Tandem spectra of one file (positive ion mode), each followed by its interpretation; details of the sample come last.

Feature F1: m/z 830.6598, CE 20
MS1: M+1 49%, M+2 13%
m/z 689.6428: 100 <C45H85O4+ (loss of C2H8NO4P)>; 690.6458: 47; 830.6681: 9 <C47H93NO8P+ (precursor)>; 691.6413: 7 <C41H88O5P+ (loss of C6H5NO3)>
Interpretation: Lipid: PE 42:1 (C47H92NO8P, [M+H]+). Retention time: 6.4 min.

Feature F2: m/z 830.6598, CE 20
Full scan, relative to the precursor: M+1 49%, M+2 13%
m/z 689.6415: 100 <C45H85O4+ (loss of C2H8NO4P)>; 690.6403: 46 <C44H84NO4+ (loss of C3H9O4P)>; 691.6486: 8
Interpretation: Fragments are those of a phosphatidylethanolamine. Mass fits PE 42:1, C47H92NO8P, as [M+H]+. Retention time: 6.4 min.

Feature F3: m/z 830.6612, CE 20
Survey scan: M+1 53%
m/z 689.6402: 100; 690.6202: 22; 690.6469: 19; 690.6769: 11 <C45H88NO3+ (loss of C2H5O5P)>; 691.6608: 6 <C45H87O4+ (loss of C2H6NO4P)>
Interpretation: Lipid: PE 42:1 (C47H92NO8P, [M+H]+). Retention time: 6.4 min.

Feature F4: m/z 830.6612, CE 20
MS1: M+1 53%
m/z 689.6411: 100 <C45H85O4+ (loss of C2H8NO4P)>; 690.6456: 57; 691.6611: 14 <C45H87O4+ (loss of C2H6NO4P)>; 690.6155: 13 <C40H85NO5P+ (loss of C7H8O3)>; 683.0369: 5
Interpretation: Lipid: PE 42:1 (C47H92NO8P, [M+H]+). Retention time: 6.4 min.

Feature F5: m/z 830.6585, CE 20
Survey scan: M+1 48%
m/z 689.6430: 100 <C45H85O4+ (loss of C2H8NO4P)>; 690.6447: 63; 691.6494: 10; 355.0653: 5
Interpretation: Level 3: PE 42:1 | C47H92NO8P | [M+H]+. Retention time: 6.4 min.

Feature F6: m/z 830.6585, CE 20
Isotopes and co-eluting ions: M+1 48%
m/z 689.6425: 100 <C45H85O4+ (loss of C2H8NO4P)>; 690.6407: 27 <C44H84NO4+ (loss of C3H9O4P)>; 690.6669: 15; 691.6503: 15; 690.6074: 10; 830.6478: 5
Interpretation: phosphatidylethanolamine; PE 42:1; C47H92NO8P; [M+H]+. Retention time: 6.4 min.

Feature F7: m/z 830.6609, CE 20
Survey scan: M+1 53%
m/z 689.6444: 100 <C45H85O4+ (loss of C2H8NO4P)>; 690.6456: 36; 691.6218: 9; 308.2667: 6; 355.0761: 5; 548.4060: 4 <C29H59NO6P+>
Interpretation: Level 3: PE 42:1 | C47H92NO8P | [M+H]+. Only the total of carbons and double bonds is known. Retention time: 6.4 min.

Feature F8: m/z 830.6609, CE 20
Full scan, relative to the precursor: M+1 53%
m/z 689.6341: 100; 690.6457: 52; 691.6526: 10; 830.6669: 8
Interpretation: The ion is C47H93NO8P+. Likely class: Glycerophospholipids. Retention time: 6.4 min.

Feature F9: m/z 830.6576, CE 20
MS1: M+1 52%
m/z 689.6477: 100 <C45H85O4+ (loss of C2H8NO4P)>; 690.6516: 75 <C41H89NO4P+ (loss of C6H4O4)>; 689.6150: 40; 691.6552: 27; 830.6563: 5 <C47H93NO8P+ (precursor)>; 355.0685: 5
Interpretation: Fragments are those of a phosphatidylethanolamine. Mass fits PE 42:1, C47H92NO8P, as [M+H]+. Retention time: 6.4 min.

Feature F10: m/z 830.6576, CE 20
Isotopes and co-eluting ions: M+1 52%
m/z 689.6479: 100 <C45H85O4+ (loss of C2H8NO4P)>; 689.6133: 49; 690.6438: 47; 691.6478: 14; 830.6678: 7 <C47H93NO8P+ (precursor)>; 221.0806: 7 <C12H13O4+>; 690.6857: 7; 355.0764: 5
Interpretation: [M+H]+ of PE 42:1, C47H92NO8P (rule-based lipid annotation). Retention time: 6.4 min.

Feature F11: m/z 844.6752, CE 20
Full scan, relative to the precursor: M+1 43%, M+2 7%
m/z 703.6617: 100 <C46H87O4+ (loss of C2H8NO4P)>; 704.6702: 41 <C42H91NO4P+ (loss of C6H4O4)>; 704.6326: 10; 429.3216: 7; 705.6566: 6 <C42H90O5P+ (loss of C6H5NO3)>; 410.3706: 5
Interpretation: Fragments are those of a phosphatidylethanolamine. Mass fits PE 43:1, C48H94NO8P, as [M+H]+. Retention time: 6.6 min.

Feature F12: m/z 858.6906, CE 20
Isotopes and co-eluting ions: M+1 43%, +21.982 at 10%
m/z 717.6772: 100 <C47H89O4+ (loss of C2H8NO4P)>; 718.6776: 75; 717.7021: 29; 719.6852: 16; 717.8040: 11
Interpretation: Fragments are those of a phosphatidylethanolamine. Mass fits PE 44:1, C49H96NO8P, as [M+H]+. Retention time: 6.8 min.

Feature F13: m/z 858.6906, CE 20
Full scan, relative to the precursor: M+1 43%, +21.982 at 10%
m/z 717.6786: 100 <C47H89O4+ (loss of C2H8NO4P)>; 718.6555: 31; 718.6908: 27 <C43H93NO4P+ (loss of C6H4O4)>; 719.6750: 13; 165.1562: 9
Interpretation: PE 44:1, C49H96NO8P, [M+H]+; phosphatidylethanolamine by its class-specific fragments. Retention time: 6.8 min.

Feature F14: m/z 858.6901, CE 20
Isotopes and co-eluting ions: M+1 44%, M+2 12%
m/z 717.6817: 100 <C47H89O4+ (loss of C2H8NO4P)>; 718.6710: 82 <C46H88NO4+ (loss of C3H9O4P)>; 717.6532: 63; 719.6887: 15; 858.6849: 8 <C49H97NO8P+ (precursor)>; 453.4240: 5; 180.1948: 4; 149.1326: 4 <C11H17+>
Interpretation: phosphatidylethanolamine; PE 44:1; C49H96NO8P; [M+H]+. Retention time: 6.8 min.

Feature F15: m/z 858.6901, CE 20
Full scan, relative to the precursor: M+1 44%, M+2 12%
m/z 717.6719: 100 <C47H89O4+ (loss of C2H8NO4P)>; 718.6757: 65; 719.6703: 19 <C43H92O5P+ (loss of C6H5NO3)>; 858.6942: 9 <C49H97NO8P+ (precursor)>; 720.6750: 6
Interpretation: [M+H]+ of PE 44:1, C49H96NO8P (rule-based lipid annotation). Retention time: 6.8 min.

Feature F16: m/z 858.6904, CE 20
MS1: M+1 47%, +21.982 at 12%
m/z 717.6710: 100; 718.6823: 53 <C43H93NO4P+ (loss of C6H4O4)>; 718.6498: 13; 719.6857: 11; 858.6855: 5 <C49H97NO8P+ (precursor)>
Interpretation: Level 3: PE 44:1 | C49H96NO8P | [M+H]+. Retention time: 6.8 min.

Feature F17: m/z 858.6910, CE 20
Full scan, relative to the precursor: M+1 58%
m/z 717.6679: 100; 718.6756: 41; 858.6889: 8 <C49H97NO8P+ (precursor)>; 109.0995: 7 <C8H13+>; 719.6593: 4 <C46H87O5+ (loss of C3H10NO3P)>
Interpretation: [M+H]+ of PE 44:1, C49H96NO8P (rule-based lipid annotation). Only the total of carbons and double bonds is known. Retention time: 6.9 min.

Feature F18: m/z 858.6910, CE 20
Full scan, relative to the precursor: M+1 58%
m/z 717.6707: 100; 718.6798: 65 <C43H93NO4P+ (loss of C6H4O4)>; 719.6754: 16; 308.2955: 12 <C20H38NO+>; 858.6908: 7 <C49H97NO8P+ (precursor)>; 719.7144: 6
Interpretation: Lipid: PE 44:1 (C49H96NO8P, [M+H]+). Only the total of carbons and double bonds is known. Retention time: 6.9 min.

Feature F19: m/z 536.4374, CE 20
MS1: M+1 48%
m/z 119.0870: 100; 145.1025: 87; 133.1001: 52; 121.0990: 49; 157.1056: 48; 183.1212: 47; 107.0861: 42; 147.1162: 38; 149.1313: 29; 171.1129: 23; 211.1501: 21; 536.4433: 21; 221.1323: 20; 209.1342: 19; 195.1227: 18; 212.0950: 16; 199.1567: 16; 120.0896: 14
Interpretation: No confident match or formula. Retention time: 7.2 min.

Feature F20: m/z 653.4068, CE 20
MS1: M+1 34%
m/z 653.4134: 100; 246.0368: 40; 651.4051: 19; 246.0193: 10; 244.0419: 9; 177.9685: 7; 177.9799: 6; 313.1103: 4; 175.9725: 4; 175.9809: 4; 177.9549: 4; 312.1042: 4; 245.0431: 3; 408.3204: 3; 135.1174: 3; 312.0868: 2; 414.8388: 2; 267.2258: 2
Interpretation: No confident match or formula. Retention time: 7.3 min.

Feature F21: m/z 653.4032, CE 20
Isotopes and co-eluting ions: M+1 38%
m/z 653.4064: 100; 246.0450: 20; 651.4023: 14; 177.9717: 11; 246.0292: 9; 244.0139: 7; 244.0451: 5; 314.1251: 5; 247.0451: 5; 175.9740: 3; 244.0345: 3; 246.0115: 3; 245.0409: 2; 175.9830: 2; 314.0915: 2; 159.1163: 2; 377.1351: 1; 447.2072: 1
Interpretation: No confident match or formula. Retention time: 7.3 min.

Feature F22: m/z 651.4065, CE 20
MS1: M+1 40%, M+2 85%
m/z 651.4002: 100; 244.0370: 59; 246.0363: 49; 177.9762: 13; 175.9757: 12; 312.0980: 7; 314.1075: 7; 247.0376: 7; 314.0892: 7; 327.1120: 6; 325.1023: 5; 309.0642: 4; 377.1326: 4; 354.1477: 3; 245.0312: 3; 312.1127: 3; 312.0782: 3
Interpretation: No confident match or formula. Retention time: 7.3 min.

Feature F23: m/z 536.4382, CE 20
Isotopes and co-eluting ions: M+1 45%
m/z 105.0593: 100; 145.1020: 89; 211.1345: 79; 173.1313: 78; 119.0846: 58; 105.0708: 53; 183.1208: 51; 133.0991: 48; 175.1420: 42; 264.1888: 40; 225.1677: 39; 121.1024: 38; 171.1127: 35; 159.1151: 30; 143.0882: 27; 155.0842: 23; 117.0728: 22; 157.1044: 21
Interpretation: No confident match or formula. Retention time: 7.4 min.

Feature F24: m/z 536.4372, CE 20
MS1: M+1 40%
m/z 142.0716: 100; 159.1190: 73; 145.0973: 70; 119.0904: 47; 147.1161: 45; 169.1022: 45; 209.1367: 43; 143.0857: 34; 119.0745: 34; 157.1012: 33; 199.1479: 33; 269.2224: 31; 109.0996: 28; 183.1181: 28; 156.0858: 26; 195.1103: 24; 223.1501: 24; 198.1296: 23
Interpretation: No annotation. Retention time: 7.4 min.

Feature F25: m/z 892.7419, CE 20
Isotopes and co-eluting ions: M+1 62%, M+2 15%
m/z 597.4730: 100; 597.5003: 79; 595.4762: 72 <C39H63O4+>; 598.4995: 50 <C35H68NO6+>; 596.4842: 47 <C35H66NO6+>; 892.7349: 41 <C57H98NO6+ (precursor)>; 598.4674: 33; 875.7039: 24 <C57H95O6+ (loss of NH3)>; 121.1038: 20; 599.5057: 18; 261.2170: 17; 596.4581: 16; 315.2326: 12 <C21H31O2+>; 317.2543: 12; 149.1358: 10; 876.7062: 9; 135.1163: 9 <C10H15+>; 109.0992: 9
Interpretation: The ion is C57H98NO6+. Likely class: Glycerolipids. Retention time: 7.4 min.

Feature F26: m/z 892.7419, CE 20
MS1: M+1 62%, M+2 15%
m/z 597.4873: 100 <C39H65O4+>; 598.4848: 60 <C38H64NO4+>; 595.4582: 25; 892.7474: 24 <C57H98NO6+ (precursor)>; 595.4799: 24; 261.2179: 17; 875.7219: 12 <C57H95O6+ (loss of NH3)>; 596.4669: 12 <C38H62NO4+>; 119.0834: 11; 109.1010: 10 <C8H13+>; 875.6906: 9; 149.1343: 8 <C11H17+>; 599.4847: 7; 121.1015: 7 <C9H13+>; 599.5083: 7 <C39H67O4+>; 133.0999: 6 <C10H13+>; 877.7358: 6; 876.7022: 6 <C56H94NO6+ (loss of CH4)>
Interpretation: The ion is C57H98NO6+. Likely class: Glycerolipids. Retention time: 7.4 min.

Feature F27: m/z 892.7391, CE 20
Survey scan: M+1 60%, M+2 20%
m/z 597.4871: 100 <C39H65O4+>; 598.4885: 43; 595.4709: 39 <C39H63O4+>; 892.7396: 35 <C57H98NO6+ (precursor)>; 261.2195: 15 <C18H29O+>; 875.7053: 14 <C57H95O6+ (loss of NH3)>; 596.4699: 12 <C38H62NO4+>; 638.5325: 8 <C38H72NO6+>; 876.7347: 8; 875.7356: 7; 599.5105: 6; 173.1338: 5 <C13H17+>; 335.2598: 5 <C21H35O3+>; 598.4351: 5; 135.1145: 4; 121.1024: 4 <C9H13+>; 596.4954: 4; 876.6883: 4
Interpretation: The ion is C57H98NO6+. Likely class: Glycerolipids. Retention time: 7.5 min.

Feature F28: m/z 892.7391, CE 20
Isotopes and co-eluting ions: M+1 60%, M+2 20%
m/z 597.4871: 100 <C39H65O4+>; 598.4876: 48; 595.4700: 45 <C39H63O4+>; 892.7447: 35 <C57H98NO6+ (precursor)>; 598.5081: 19 <C35H68NO6+>; 596.4730: 17; 875.7117: 16 <C57H95O6+ (loss of NH3)>; 261.2143: 12; 876.7004: 10 <C56H94NO6+ (loss of CH4)>; 599.4868: 10; 261.2252: 8; 335.2606: 7; 121.1030: 5 <C9H13+>; 133.1024: 5 <C10H13+>; 119.0846: 5 <C9H11+>; 163.1503: 4; 135.1222: 4; 159.1185: 4 <C12H15+>
Interpretation: The ion is C57H98NO6+. Likely class: Glycerolipids. Retention time: 7.5 min.

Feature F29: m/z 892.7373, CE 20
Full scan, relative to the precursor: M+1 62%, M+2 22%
m/z 597.4858: 100 <C39H65O4+>; 598.4879: 42; 595.4742: 38 <C39H63O4+>; 892.7333: 32 <C57H98NO6+ (precursor)>; 875.7141: 13 <C57H95O6+ (loss of NH3)>; 261.2176: 12; 596.4623: 10 <C38H62NO4+>; 121.0973: 9; 317.2446: 7 <C21H33O2+>; 149.1348: 7; 596.4930: 7 <C35H66NO6+>; 135.1138: 6; 397.7362: 5; 599.4899: 5; 876.7283: 5; 161.1327: 5 <C12H17+>; 109.1013: 4 <C8H13+>; 876.6879: 4
Interpretation: The ion is C57H98NO6+. Likely class: Glycerolipids. Retention time: 7.5 min.

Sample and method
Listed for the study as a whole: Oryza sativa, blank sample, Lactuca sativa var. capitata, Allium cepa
Acquired on: Waters Xevo G2 Q-Tof
This injection: organism: Citrullus lanatus subsp. Vulgaris; tissue: fruit storage parenchyma(fruit flesh)
Data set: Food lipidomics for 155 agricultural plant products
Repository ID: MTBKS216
